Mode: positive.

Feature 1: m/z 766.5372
91.0544 88 C7H7+
93.0701 72 C7H9+
95.0857 144 C7H11+
97.1013 39
105.0701 78 C8H9+
107.0857 45 C8H11+
109.1013 77 C8H13+
117.0700 49 C9H9+
119.0856 87 C9H11+
121.1012 51 C9H13+
123.1168 48 C9H15+
124.9999 34
129.0700 20
131.0855 59 C10H11+
133.1012 74 C10H13+
135.1169 49 C10H15+
137.1327 22
143.0856 17
145.1012 41 C11H13+
147.1170 28
149.1326 16
157.1015 19
159.1169 21
161.1325 16
171.1168 21
184.0732 999 C5H15NO4P+
203.1792 63 C15H23+
239.2369 40
265.2527 26
282.2798 18
313.2745 59 C19H37O3+
339.2897 177 C21H39O3+
341.3051 71 C21H41O3+
356.2943 32
387.2905 28
625.5185 802 C41H69O4+
Call: Ion formula C43H77NO8P+; adduct and structure open. Eluted at 53.7 min.

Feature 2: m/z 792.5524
91.0544 91 C7H7+
93.0700 63 C7H9+
95.0857 113 C7H11+
97.1013 46 C7H13+
105.0701 65 C8H9+
107.0857 34
109.1014 77 C8H13+
111.1170 23
117.0700 57 C9H9+
119.0856 71 C9H11+
121.1012 32
123.1169 43 C9H15+
129.0700 32
131.0856 82 C10H11+
133.1012 44 C10H13+
135.1170 19
137.1327 19
143.0856 30
145.1013 56 C11H13+
147.1167 25
157.1012 23
159.1168 44 C12H15+
161.1322 18
169.1013 16
171.1169 21
173.1320 21
184.0733 281 C5H15NO4P+
185.1326 17
199.1482 14
201.1636 31
267.2680 43 C18H35O+
310.3110 27
341.3051 101 C21H41O3+
354.2790 58 C24H36NO+
385.2751 46 C25H37O3+
651.5350 999 C43H71O4+
Call: Ion formula C45H79NO8P+; adduct and structure open. Likely class: Glycerophospholipids. Eluted at 55.1 min.

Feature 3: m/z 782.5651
95.0858 23
97.1014 11
104.1073 13
109.1015 17
125.0001 21
146.9820 999 C2H5NaO4P+
184.0734 653
239.2373 20
265.2531 27
441.2375 22
467.2535 52 C23H41NaO6P+
478.3307 11
504.3456 11
577.5193 457
599.5012 656
723.4941 151 C39H73NaO8P+ loss of C3H9N
782.5648 49 C42H82NNaO8P+ precursor
Call: Lipid PC 34:1 (C42H82NO8P, [M+Na]+); chains and positions are not fixed. Eluted at 55.3 min.

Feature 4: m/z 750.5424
91.0544 145 C7H7+
93.0700 141 C7H9+
95.0856 168 C7H11+
97.0648 36
105.0700 130 C8H9+
107.0856 112 C8H11+
109.1013 71 C8H13+
117.0700 82 C9H9+
119.0855 185 C9H11+
121.1013 126 C9H13+
123.1169 30
129.0546 96 C6H9O3+
129.0698 31
131.0855 106 C10H11+
133.1012 138 C10H13+
135.1169 74 C10H15+
143.0855 32
145.1012 76 C11H13+
147.1169 90 C11H15+
157.1012 63 C12H13+
159.1168 48 C12H15+
161.1325 40
171.1166 54 C13H15+
173.1323 26
175.1481 42 C13H19+
184.0732 999 C5H15NO4P+
185.0771 51
185.1326 39
203.1792 151 C15H23+
266.2842 152 C18H36N+
269.2263 54 C20H29+
292.3000 221 C20H38N+
361.2737 568 C23H37O3+
364.2610 188 C18H39NO4P+
387.2892 833 C25H39O3+
390.2766 287 C20H41NO4P+
Call: Ion formula C43H77NO7P+; adduct and structure open. Eluted at 55.3 min.

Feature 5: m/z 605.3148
95.0857 68
97.1014 26
109.1013 43
121.1013 58
123.1168 20
147.0206 51
147.1170 103
159.0207 51
159.0805 185 C11H11O+
165.0310 23
193.0413 84
197.1324 49
199.1477 28
205.0411 44
213.1638 126 C16H21+
215.0839 34
215.1431 321 C15H19O+
223.0520 443 C11H12O3P+
225.0675 50
231.1749 24
241.0623 107
243.1742 108 C17H23O+
271.2060 588 C19H27O+
279.1147 999 C15H20O3P+
281.1298 38
287.0229 31
297.1252 150
305.0344 43
335.1771 176 C19H28O3P+
343.0859 101
361.0968 70
399.1495 21
417.1592 30
437.1281 26
493.1903 31
605.3163 73 C33H51O6P2+ precursor
Call: Level 3: C33H50O6P2 | [M+H]+ | Bis (2,4-di-tert-butylphenyl) pentaerythritol diphosphite or isomer | CC(C)(C)c1ccc(OP2OCC3(CO2)COP(Oc2ccc(C(C)(C)C)cc2C(C)(C)C)OC3)c(C(C)(C)C)c1. Eluted at 56.0 min.

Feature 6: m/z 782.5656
95.0858 21
104.1071 13
109.1015 16
125.0000 31
146.9820 654 C2H5NaO4P+
184.0734 999
239.2368 12
265.2529 15
441.2378 16
467.2532 29
577.5192 299
599.5011 412
641.5513 30
723.4938 97 C39H73NaO8P+ loss of C3H9N
782.5649 27 C42H82NNaO8P+ precursor
Call: Ion formula C42H82NNaO8P+; adduct and structure open. Likely class: Glycerophospholipids. Eluted at 56.3 min.

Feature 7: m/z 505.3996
123.0877 58
137.1407 53
184.1029 63
223.1389 53
252.1912 46
266.2983 74
267.3334 49
269.2532 38
281.0713 280
282.0790 79
283.0262 221
284.2058 42
321.3665 37
347.2410 53
375.3027 54
400.9671 50
401.9865 42
407.3768 51
415.0006 49
417.1522 195
422.4061 46
431.3101 74
445.3979 132
446.2979 148
447.3576 357 C27H47N2O3+ loss of C3H6O
449.3869 109 C28H51NO3+•
460.2963 458
461.5039 41
463.4760 45
469.2861 113
470.3673 73
487.3873 999 C30H51N2O3+ loss of H2O
488.3732 330 C30H50NO4+ loss of NH3
489.2433 203
490.0733 56
497.0148 98
Call: Ion formula C30H53N2O4+; adduct and structure open. Eluted at 56.4 min.

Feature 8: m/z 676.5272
313.2854 224
313.9727 12
364.2591 999 C22H36O4+•
364.8857 69
392.3282 11
658.5814 146
Call: Ion formula C37H75NO7P+; adduct and structure open. Likely class: Glycerophospholipids. Eluted at 56.8 min.

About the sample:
Sample origin: Mus musculus
Acquired on: LTQ Orbitrap Velos
Study design: Mouse lungs were collected after infection with wild-type H7N9 influenza virus, mutant H7N9 viruses or mock inoculum. Lipidomics was measured at 1, 2, 4 and 7 days post infection to follow the host lipid response over time.
Material: lung
Time: 4 days
Method: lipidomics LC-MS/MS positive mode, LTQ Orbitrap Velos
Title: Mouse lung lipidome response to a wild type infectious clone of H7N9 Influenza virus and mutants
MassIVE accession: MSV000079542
